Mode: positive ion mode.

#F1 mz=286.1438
major (over 50%) at m/z 186.0913 [C12H12NO+ (loss of C5H8O2)] / 286.1439 [C17H20NO3+ (precursor)].
moderate (15 to 50%) at m/z 55.0547 [C4H7+] / 101.0602 [C5H9O2+ (loss of C12H11NO)].
minor (up to 15%) at m/z 69.0705 [C5H9+] / 70.0657 [C4H8N+] / 72.0811 [C4H10N+] / 82.0658 [C5H8N+] / 84.0812 [C5H10N+] / 86.0969 [C5H12N+] / 116.0707 [C5H10NO2+ (loss of C12H10O)] / 140.1077 [C8H14NO+ (loss of C9H6O2)] / 146.0607 [C9H8NO+ (loss of C8H12O2)] / 188.0684 / 214.0973 / 226.1460 / 229.1071 / 260.1042.
-> Composition C17H20NO3+; not identified further. It comes off at 135 s.

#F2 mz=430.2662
major (over 50%) at m/z 143.1180 [C7H15N2O+] / 171.1127 [C8H15N2O2+] / 242.1496 [C11H20N3O3+ (loss of C8H16N2O3)].
moderate (15 to 50%) at m/z 70.0655 [C4H8N+] / 72.0811 [C4H10N+] / 84.0807 [C5H10N+] / 86.0965 [C5H12N+] / 189.1231 [C8H17N2O3+].
minor (up to 15%) at m/z 84.0448 [C4H6NO+] / 116.0706 [C5H10NO2+] / 120.0807 [C8H10N+] / 127.0501 / 129.1020 [C6H13N2O+] / 130.0862 [C6H12NO2+] / 197.1299 / 305.0100 / 313.2230 [C15H29N4O3+ (loss of C4H7NO3)].
-> Ion C19H36N5O6+, likely [M+H]+ of C19H35N5O6; structure open. Likely class: Carboxylic acids and derivatives. It comes off at 141 s.

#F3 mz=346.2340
major (over 50%) at m/z 86.0965 [C5H12N+].
moderate (15 to 50%) at m/z 199.1804 [C11H23N2O+ (loss of C5H9NO4)].
minor (up to 15%) at m/z 56.0629 / 67.0116 / 70.0655 [C4H8N+] / 74.8759 / 84.0809 [C5H10N+].
-> Ion C16H32N3O5+, likely [M+H]+ of C16H31N3O5; structure open. It comes off at 94 s.

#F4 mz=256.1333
major (over 50%) at m/z 156.0810 [C11H10N+ (loss of C5H8O2)] / 256.1332 [C16H18NO2+ (precursor)].
moderate (15 to 50%) at m/z 55.0546 [C4H7+] / 83.0492 [C5H7O+ (loss of C11H11NO)] / 84.0808 [C5H10N+ (loss of C11H8O2)] / 101.0597 [C5H9O2+ (loss of C11H9N)] / 112.0756 [C6H10NO+ (loss of C10H8O)] / 140.0698 [C7H10NO2+ (loss of C9H8)].
minor (up to 15%) at m/z 70.0654 [C4H8N+ (loss of C12H10O2)] / 72.0810 [C4H10N+ (loss of C12H8O2)] / 86.0963 [C5H12N+ (loss of C11H6O2)] / 98.0599 [C5H8NO+ (loss of C11H10O)] / 110.0714 / 126.0546 [C6H8NO2+ (loss of C10H10)] / 143.0003 / 148.9734 / 237.1454 / 238.1072.
-> Ion C16H18NO2+, likely [M]+ of C16H18NO2; structure open. Likely class: Pyridines and derivatives. It comes off at 150 s.
Possible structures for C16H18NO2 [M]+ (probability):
O=C(O)CCCC[n+]1ccc(-c2ccccc2)cc1 (in silico) 0.18
O=C(O)CCCC[n+]1cccc(-c2ccccc2)c1 (in silico) 0.03
not listed 0.79

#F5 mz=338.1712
major (over 50%) at m/z 136.0506 [C6H6N3O+] / 302.1493 [C16H20N3O3+ (loss of 2 H2O)] / 320.1599 [C16H22N3O4+ (loss of H2O)].
moderate (15 to 50%) at m/z 84.0811 [C5H10N+] / 148.0506 [C7H6N3O+ (loss of C9H18O4)] / 150.0664 [C7H8N3O+ (loss of C9H16O4)] / 152.0572 [C7H8N2O2+•] / 176.0453 [C8H6N3O2+ (loss of C8H18O3)] / 225.1219.
minor (up to 15%) at m/z 70.0655 [C4H8N+] / 72.0810 [C4H10N+] / 86.0967 [C5H12N+] / 110.0710 [C5H8N3+] / 116.0711 [C5H10NO2+] / 134.0969 / 185.1174 / 274.1550 / 303.1520.
-> Composition C16H24N3O5+; not identified further. It comes off at 155 s.

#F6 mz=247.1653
major (over 50%) at m/z 74.0603 [C3H8NO+ (loss of C8H15NO3)] / 86.0965 [C5H12N+ (loss of C6H11NO4)] / 146.1175 [C7H16NO2+ (loss of C4H7NO2)].
moderate (15 to 50%) at m/z 70.0657 [C4H8N+ (loss of C7H15NO4)] / 84.0811 [C5H10N+ (loss of C6H13NO4)] / 187.1439 [C9H19N2O2+ (loss of C2H4O2)].
minor (up to 15%) at m/z 56.0500 [C3H6N+ (loss of C8H17NO4)] / 58.9252 / 72.0815 [C4H10N+ (loss of C7H13NO4)] / 84.0447 [C4H6NO+ (loss of C7H17NO3)] / 109.0570 / 116.0713 [C5H10NO2+ (loss of C6H13NO2)] / 120.0807 [C8H10N+ (loss of C3H13NO4)] / 129.1019 [C6H13N2O+ (loss of C5H10O3)] / 198.1830 / 212.1670 / 228.1601 / 247.1671 [C11H23N2O4+ (precursor)].
-> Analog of Thr-Ile (CCC(C)C(NC(=O)C(N)C(C)O)C(=O)O); mass difference +14.0157, +CH2. Likely C11H22N2O4, observed as [M+H]+. The formula is firmer than the structure. It comes off at 133 s.

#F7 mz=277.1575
major (over 50%) at m/z 70.0655 [C4H8N+] / 118.0685 [C5H12NS+ (loss of C7H13NO3)].
moderate (15 to 50%) at m/z 72.0809 [C4H10N+] / 277.1580 [C12H25N2O3S+ (precursor)].
minor (up to 15%) at m/z 61.0113 [C2H5S+] / 76.0428 / 84.0810 [C5H10N+ (loss of C7H15NO3S)] / 86.0967 [C5H12N+ (loss of C7H13NO3S)] / 102.9485 / 120.0810 [C8H10N+ (loss of C4H15NO3S)] / 146.0593 / 164.0436 / 213.1239 [C10H17N2O3+ (loss of C2H8S)] / 215.8628 / 260.0901.
-> Ion C12H25N2O3S+, likely [M+H]+ of C12H24N2O3S; structure open. Likely class: Carboxylic acids and derivatives. It comes off at 128 s.

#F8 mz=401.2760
major (over 50%) at m/z 72.0811 [C4H10N+] / 171.1494 [C9H19N2O+].
moderate (15 to 50%) at m/z 70.0655 [C4H8N+] / 84.0810 [C5H10N+] / 86.0965 [C5H12N+] / 132.1022 [C6H14NO2+] / 199.1441 [C10H19N2O2+] / 203.1392 [C9H19N2O3+ (loss of C10H18N2O2)].
minor (up to 15%) at m/z 110.0713 [C5H8N3+] / 116.0708 / 129.1021 / 143.1184 [C7H15N2O+] / 156.0767 / 157.1336 [C8H17N2O+] / 171.1134 [C8H15N2O2+] / 185.1654 [C10H21N2O+] / 213.1599 / 270.1823.
-> Ion C19H37N4O5+, likely [M+H]+ of C19H36N4O5; structure open. It comes off at 159 s.
Possible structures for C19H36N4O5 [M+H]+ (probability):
CCC(C)C(NC(=O)C(NC(=O)C(N)C(C)C)C(C)C)C(=O)NC(C)C(=O)O 0.13
CCC(C)C(NC(=O)C(C)NC(=O)C(NC(=O)C(N)C(C)C)C(C)C)C(=O)O (in silico) 0.06
CC(C)CC(NC(=O)C(C)NC(=O)C(NC(=O)C(N)C(C)C)C(C)C)C(=O)O (in silico) 0.05
not listed 0.76

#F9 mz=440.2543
major (over 50%) at m/z 72.0810 [C4H10N+] / 352.1545 [C21H22NO4+ (loss of C4H12N2)] / 440.2547 [C25H34N3O4+ (precursor)].
moderate (15 to 50%) at m/z 369.1805 [C21H25N2O4+ (loss of C4H9N)] / 423.2276 [C25H31N2O4+ (loss of NH3)].
minor (up to 15%) at m/z 58.9957 / 70.0654 [C4H8N+] / 73.9495 / 74.0605 [C3H8NO+] / 107.0493 [C7H7O+] / 112.1121 [C7H14N+] / 196.1574 / 246.1124 [C14H16NO3+ (loss of C11H18N2O)] / 278.1624 / 323.2503.
-> Precursor ion composition C25H34N3O4+; no structure assigned. It comes off at 123 s.

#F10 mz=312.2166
major (over 50%) at m/z 253.1431 [C14H21O4+ (loss of C3H9N)] / 312.2163 [C17H30NO4+ (precursor)].
moderate (15 to 50%) at m/z 149.0963 [C10H13O+ (loss of C7H17NO3)] / 191.1059.
minor (up to 15%) at m/z 70.0654 [C4H8N+] / 72.0811 [C4H10N+] / 73.0287 [C3H5O2+] / 83.0492 [C5H7O+] / 84.0809 [C5H10N+] / 86.0964 [C5H12N+] / 93.0696 [C7H9+] / 135.0805 [C9H11O+ (loss of C8H19NO3)] / 145.1009 [C11H13+ (loss of C6H17NO4)] / 147.0809 [C10H11O+ (loss of C7H19NO3)] / 163.1120 [C11H15O+ (loss of C6H15NO3)] / 165.0908 [C10H13O2+ (loss of C7H17NO2)] / 267.1454 / 276.1335.
-> Ion C17H30NO4+, likely [M]+ of C17H30NO4; structure open. It comes off at 127 s.
Possible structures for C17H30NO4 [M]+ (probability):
C[N+](C)(C)CCOC(=O)CC1CCC(=O)C1CC=CCCO (in silico) 0.11
not listed 0.89

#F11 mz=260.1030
major (over 50%) at m/z 141.0656 [C6H9N2O2+ (loss of C7H5NO)] / 260.1031 [C13H14N3O3+ (precursor)].
moderate (15 to 50%) at m/z 84.0811 [C5H10N+ (loss of C8H4N2O3)] / 120.0448 [C7H6NO+ (loss of C6H8N2O2)] / 232.1089 [C12H14N3O2+ (loss of CO)].
minor (up to 15%) at m/z 56.0234 / 82.0526 / 86.0968 / 119.8615 / 147.8746 / 246.8525.
-> C13H14N3O3+ fits the precursor and fragments; [M+H]+ of C13H13N3O3. Structure not assigned. It comes off at 87 s.

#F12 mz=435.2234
major (over 50%) at m/z 70.0654 [C4H8N+] / 215.1391 [C10H19N2O3+].
moderate (15 to 50%) at m/z 136.0755 [C8H10NO+] / 193.0972 [C10H13N2O2+].
minor (up to 15%) at m/z 72.0810 [C4H10N+] / 84.0809 / 86.0965 [C5H12N+] / 216.1426.
-> Ion C21H31N4O6+, likely [M+H]+ of C21H30N4O6; structure open. Likely class: Polypeptides. It comes off at 143 s.
Possible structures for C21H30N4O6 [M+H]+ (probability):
CC(C)C(NC(=O)C1CCCN1C(=O)C(Cc1ccc(O)cc1)NC(=O)CN)C(=O)O (in silico) 0.21
not listed 0.79

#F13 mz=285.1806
major (over 50%) at m/z 285.1807 [C14H25N2O4+ (precursor)].
moderate (15 to 50%) at m/z 101.0597 [C5H9O2+ (loss of C9H16N2O2)].
minor (up to 15%) at m/z 55.0547 [C4H7+] / 70.0656 [C4H8N+] / 72.0810 [C4H10N+] / 84.0809 [C5H10N+] / 86.0967 [C5H12N+ (loss of C9H13NO4)] / 108.0808 [C7H10N+ (loss of C7H15NO4)] / 110.0712 / 122.0967 [C8H12N+ (loss of C6H13NO4)] / 150.0918 [C9H12NO+ (loss of C5H13NO3)] / 158.1178 [C8H16NO2+ (loss of C6H9NO2)] / 168.1020 [C9H14NO2+ (loss of C5H11NO2)] / 186.0913 [C12H12NO+ (loss of C2H13NO3)] / 188.0684 / 213.1598 [C11H21N2O2+ (loss of C3H4O2)] / 214.0972 / 260.1028.
-> Tentative composition C14H25N2O4+. It comes off at 138 s.
Possible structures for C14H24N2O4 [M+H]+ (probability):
O=C(O)CCCCN=CCCC=NCCCCC(=O)O (in silico) 0.13
not listed 0.87

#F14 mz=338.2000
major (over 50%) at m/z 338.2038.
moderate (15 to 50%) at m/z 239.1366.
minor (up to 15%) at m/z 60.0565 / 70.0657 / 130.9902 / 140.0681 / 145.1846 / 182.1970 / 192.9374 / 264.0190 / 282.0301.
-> No confident match or formula. It comes off at 106 s.

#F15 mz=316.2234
major (over 50%) at m/z 72.0810 [C4H10N+] / 171.1486 [C9H19N2O+ (loss of C6H11NO3)].
moderate (15 to 50%) at m/z 86.0966 [C5H12N+].
minor (up to 15%) at m/z 70.0654 [C4H8N+] / 84.0809 [C5H10N+] / 98.1231 / 129.1021 [C6H13N2O+ (loss of C9H17NO3)] / 199.1441 [C10H19N2O2+ (loss of C5H11NO2)] / 287.9954 / 296.1967.
-> Ion C15H30N3O4+, likely [M+H]+ of C15H29N3O4; structure open. It comes off at 105 s.
Possible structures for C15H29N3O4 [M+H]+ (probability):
CC(C)C(N)C(=O)NC(C(=O)NC(C(=O)O)C(C)C)C(C)C 0.25
not listed 0.75

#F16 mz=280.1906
major (over 50%) at m/z 280.1910 [C16H26NO3+ (precursor)].
moderate (15 to 50%) at m/z 180.1384 [C11H18NO+ (loss of C5H8O2)].
minor (up to 15%) at m/z 55.0548 [C4H7+] / 70.0655 [C4H8N+] / 72.0811 [C4H10N+] / 83.0494 [C5H7O+ (loss of C11H19NO2)] / 84.0809 [C5H10N+ (loss of C11H16O3)] / 86.0964 [C5H12N+ (loss of C11H14O3)] / 93.1254 / 101.0599 [C5H9O2+ (loss of C11H17NO)] / 107.0858 [C8H11+ (loss of C8H15NO3)] / 120.0807 [C8H10N+ (loss of C8H16O3)] / 124.0870 / 150.1278 [C10H16N+ (loss of C6H10O3)] / 162.1276 [C11H16N+ (loss of C5H10O3)] / 166.0489 / 204.0442 / 209.1647.
-> Composition C16H26NO3+; not identified further. It comes off at 160 s.

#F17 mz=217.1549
major (over 50%) at m/z 86.0965 [C5H12N+ (loss of C5H9NO3)] / 146.1177 [C7H16NO2+ (loss of C3H5NO)].
moderate (15 to 50%) at m/z 72.0811 [C4H10N+ (loss of C6H11NO3)] / 84.9599 / 144.0812 / 156.1385 [C9H18NO+ (loss of CH3NO2)] / 157.1337 [C8H17N2O+ (loss of C2H4O2)].
minor (up to 15%) at m/z 56.9653 / 70.0654 [C4H8N+ (loss of C6H13NO3)] / 120.9141 / 157.0259 / 189.0439 / 194.9442 / 199.1121.
-> Ion C10H21N2O3+, likely [M+H]+ of C10H20N2O3; structure open. Likely class: Carboxylic acids and derivatives. It comes off at 117 s.

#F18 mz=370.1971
major (over 50%) at m/z 324.1916 [C16H26N3O4+ (loss of CH2O2)] / 370.1969 [C17H28N3O6+ (precursor)].
moderate (15 to 50%) at m/z 110.0713 [C5H8N3+].
minor (up to 15%) at m/z 70.0654 / 83.0603 [C4H7N2+] / 84.0448 / 84.0807 / 86.0965 / 95.0602 [C5H7N2+] / 112.0866 [C5H10N3+] / 113.0712 / 156.0768 [C6H10N3O2+] / 306.1815 / 309.1805 / 325.1956 / 326.2069 [C16H28N3O4+ (loss of CO2)].
-> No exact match. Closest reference: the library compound, O=C(O)C(Cc1cnc[nH]1)NC1CCCC1 ([M+H]+ 224.1394), shifted by +146.0579 (+C6H10O4). Ion C17H28N3O6+, neutral C17H27N3O6. The formula is firmer than the structure. It comes off at 127 s.

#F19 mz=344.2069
major (over 50%) at m/z 344.2065 [C17H30NO6+ (precursor)].
moderate (15 to 50%) at m/z 84.0809 [C5H10N+] / 86.0965 [C5H12N+] / 112.0758 [C6H10NO+] / 130.0862 [C6H12NO2+].
minor (up to 15%) at m/z 70.0654 [C4H8N+] / 100.0758 [C5H10NO+] / 101.0597 [C5H9O2+] / 113.0709 / 116.0703 [C5H10NO2+] / 118.0860 [C5H12NO2+] / 140.0705 [C7H10NO2+] / 145.1010 [C11H13+ (loss of C6H17NO6)] / 149.0962 [C10H13O+ (loss of C7H17NO5)] / 163.1118 [C11H15O+ (loss of C6H15NO5)] / 191.1064 / 204.0661 / 326.1956 [C17H28NO5+ (loss of H2O)].
-> Formula only (level 4): C17H29NO6, [M+H]+. It comes off at 147 s.

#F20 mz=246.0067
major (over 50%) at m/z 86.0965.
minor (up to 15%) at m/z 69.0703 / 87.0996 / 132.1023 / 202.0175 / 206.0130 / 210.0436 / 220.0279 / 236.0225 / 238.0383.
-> Unknown. It comes off at 103 s.

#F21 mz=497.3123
major (over 50%) at m/z 497.3125 [C28H41N4O4+ (precursor)].
moderate (15 to 50%) at m/z 70.0654 [C4H8N+] / 84.0808 [C5H10N+] / 98.0964 [C6H12N+] / 107.0493 [C7H7O+] / 110.0713 [C5H8N3+] / 112.1118 [C7H14N+] / 129.1385 [C7H17N2+] / 147.0440 [C9H7O2+] / 155.1180 [C8H15N2O+] / 204.1024 [C12H14NO2+] / 362.2444 [C20H32N3O3+ (loss of C8H9NO)] / 377.2547 [C20H33N4O3+ (loss of C8H8O)].
minor (up to 15%) at m/z 86.0965 [C5H12N+] / 100.0759 [C5H10NO+] / 303.1709 [C17H23N2O3+ (loss of C11H18N2O)] / 351.2742 [C19H35N4O2+ (loss of C9H6O2)] / 360.2283 [C20H30N3O3+ (loss of C8H11NO)].
-> Ion C28H41N4O4+, likely [M+H]+ of C28H40N4O4; structure open. It comes off at 135 s.
Possible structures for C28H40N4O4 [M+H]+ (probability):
O=C1CC(c2ccc(O)cc2)NCCCNCCCCN(C(=O)CCc2ccc(O)cc2)CCCN1 (in silico) 0.20
not listed 0.80

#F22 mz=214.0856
major (over 50%) at m/z 154.0651 [C11H8N+ (loss of C2H4O2)] / 168.0806 [C12H10N+ (loss of CH2O2)].
moderate (15 to 50%) at m/z 70.0654 / 72.0811 / 86.0966 / 214.0875 [C13H12NO2+ (precursor)].
minor (up to 15%) at m/z 84.9597 / 100.0389 [C4H6NO2+ (loss of C9H6)] / 127.0866 / 130.0656 [C9H8N+ (loss of C4H4O2)] / 141.0007 / 141.1015 / 169.0754 / 169.0882 / 170.0964 / 172.0761 / 176.9384 / 196.0762 [C13H10NO+ (loss of H2O)].
-> Ion C13H12NO2+, likely [M+H]+ of C13H11NO2; structure open. It comes off at 116 s.

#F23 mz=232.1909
major (over 50%) at m/z 232.1905 [C12H26NO3+ (precursor)].
moderate (15 to 50%) at m/z 55.0547 [C4H7+ (loss of C8H19NO3)] / 72.0811 [C4H10N+ (loss of C8H16O3)] / 100.0757 [C5H10NO+ (loss of C7H16O2)] / 101.0597 [C5H9O2+ (loss of C7H17NO)] / 118.0864 [C5H12NO2+ (loss of C7H14O)].
minor (up to 15%) at m/z 56.0501 [C3H6N+ (loss of C9H20O3)] / 69.0704 [C5H9+ (loss of C7H17NO3)] / 70.0183 / 70.0650 [C4H8N+ (loss of C8H18O3)] / 74.0601 [C3H8NO+ (loss of C9H18O2)] / 84.9597 / 86.0966 [C5H12N+ (loss of C7H14O3)] / 97.1013 [C7H13+ (loss of C5H13NO3)] / 118.0498 [C4H8NO3+ (loss of C8H18)] / 132.1016 [C6H14NO2+ (loss of C6H12O)] / 215.0758.
-> Tentative composition C12H26NO3+. It comes off at 125 s.

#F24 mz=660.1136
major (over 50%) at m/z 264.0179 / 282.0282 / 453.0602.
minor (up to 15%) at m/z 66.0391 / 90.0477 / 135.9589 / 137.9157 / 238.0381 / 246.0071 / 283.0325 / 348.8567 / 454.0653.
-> No annotation. It comes off at 98 s.

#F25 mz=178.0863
major (over 50%) at m/z 119.0494 [C8H7O+ (loss of C2H5NO)] / 134.0963 [C9H12N+ (loss of CO2)] / 160.0395.
moderate (15 to 50%) at m/z 58.0656 [C3H8N+ (loss of C7H4O2)] / 91.0543 [C7H7+ (loss of C3H5NO2)] / 136.0399 [C7H6NO2+ (loss of C3H6)] / 178.0855 [C10H12NO2+ (precursor)].
minor (up to 15%) at m/z 51.0328 / 62.9893 / 79.0544 [C6H7+ (loss of C4H5NO2)] / 103.8519 / 104.0495 [C7H6N+ (loss of C3H6O2)] / 117.0326 [C8H5O+ (loss of C2H7NO)] / 132.0445 [C8H6NO+ (loss of C2H6O)] / 145.0282 / 160.0752 [C10H10NO+ (loss of H2O)].
-> Composition C10H12NO2+; not identified further. It comes off at 117 s.
Possible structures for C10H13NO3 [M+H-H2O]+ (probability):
N-Acetyldopamine, CC(=O)NCCc1ccc(O)c(O)c1 0.18
not listed 0.82

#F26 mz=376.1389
major (over 50%) at m/z 295.0963 [C18H15O4+ (loss of CH7NO3)] / 330.1349 [C18H20NO5+ (loss of CH2O2)].
moderate (15 to 50%) at m/z 70.0654 [C4H8N+] / 84.0807 [C5H10N+] / 129.1022 / 204.0629 / 253.0863 [C16H13O3+ (loss of C3H9NO4)] / 297.1119 [C18H17O4+ (loss of CH5NO3)] / 312.1233 [C18H18NO4+ (loss of CH2O2 + H2O)] / 313.1058 [C18H17O5+ (loss of CH5NO2)] / 359.1106.
minor (up to 15%) at m/z 72.0811 [C4H10N+] / 86.0966 [C5H12N+] / 110.0712 / 116.0707 [C5H10NO2+] / 120.0810 [C8H10N+] / 255.1015 [C16H15O3+ (loss of C3H7NO4)] / 358.2224.
-> Composition C19H22NO7+; not identified further. It comes off at 145 s.

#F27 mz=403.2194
major (over 50%) at m/z 86.0966 [C5H12N+] / 146.1177 [C7H16NO2+].
moderate (15 to 50%) at m/z 70.0655 [C4H8N+] / 72.0810 [C4H10N+] / 84.0447 [C4H6NO+] / 84.0808 [C5H10N+] / 173.1288 [C8H17N2O2+] / 201.1239 [C9H17N2O3+] / 212.1023 [C9H14N3O3+ (loss of C8H17NO4)] / 240.0985 [C10H14N3O4+ (loss of C7H17NO3)] / 385.2076 [C17H29N4O6+ (loss of H2O)].
minor (up to 15%) at m/z 83.0605 [C4H7N2+] / 116.0703 [C5H10NO2+] / 129.0660 [C5H9N2O2+] / 132.1017 [C6H14NO2+] / 136.0760 [C8H10NO+] / 195.0766 [C9H11N2O3+] / 233.1486 [C10H21N2O4+ (loss of C7H10N2O3)].
-> Ion C17H31N4O7+, likely [M+H]+ of C17H30N4O7; structure open. It comes off at 148 s.

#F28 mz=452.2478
major (over 50%) at m/z 452.2491 [C19H35N5NaO6+ (precursor)].
moderate (15 to 50%) at m/z 282.1420 / 335.2059 [C15H28N4NaO3+ (loss of C4H7NO3)] / 381.2108 [C16H30N4NaO5+ (loss of C3H5NO)].
minor (up to 15%) at m/z 70.0655 [C4H8N+] / 72.0812 [C4H10N+] / 80.0442 / 84.0812 [C5H10N+] / 86.0967 [C5H12N+] / 112.0373 [C3H7NNaO2+] / 119.9275 / 120.0731 / 120.0812 [C8H10N+] / 129.1025 [C6H13N2O+] / 211.1046 / 290.0979 / 380.3860 / 382.2149.
-> Ion C19H35N5NaO6+, likely [M+Na]+ of C19H35N5O6; structure open. It comes off at 140 s.

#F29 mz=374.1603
major (over 50%) at m/z 107.0492 [C7H7O+] / 374.1601 [C20H24NO6+ (precursor)].
moderate (15 to 50%) at m/z 84.0809 [C5H10N+] / 101.0598 [C5H9O2+] / 118.0863 [C5H12NO2+] / 236.1280 [C13H18NO3+ (loss of C7H6O3)] / 250.1075 [C13H16NO4+ (loss of C7H8O2)] / 267.1094 [C13H17NO5+•].
minor (up to 15%) at m/z 70.0655 [C4H8N+] / 86.0964 [C5H12N+] / 100.0757 [C5H10NO+] / 119.0490 [C8H7O+] / 130.0862 [C6H12NO2+] / 137.0235 [C7H5O3+] / 147.0439 [C9H7O2+] / 218.1181 [C13H16NO2+ (loss of C7H8O4)] / 229.0868 [C14H13O3+ (loss of C6H11NO3)] / 239.0701 [C15H11O3+ (loss of C5H13NO3)].
-> Tentative composition C20H24NO6+. It comes off at 159 s.
Possible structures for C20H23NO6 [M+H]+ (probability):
O=C(O)CCCCNC(Cc1ccc(O)cc1)C(=O)c1ccc(O)cc1O (in silico) 0.12
not listed 0.88

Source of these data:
Organism or sample type: Mus musculus
Mass spectrometer: Q Exactive
Sample metadata: material: stool; time: necropsy; latitude and longitude as deposited: 42.06 N, 87.67 W; sleep: ad libitum; strain: C57BL/6N; method: C18 reverse phase, positive mode, Q Exactive; treatment: BBS (control); extract: methanol-water (1:1)
Study: ONR Primary - Stool
Keywords: sleep, GNPS, ONR, Stool, Metabolomics
MassIVE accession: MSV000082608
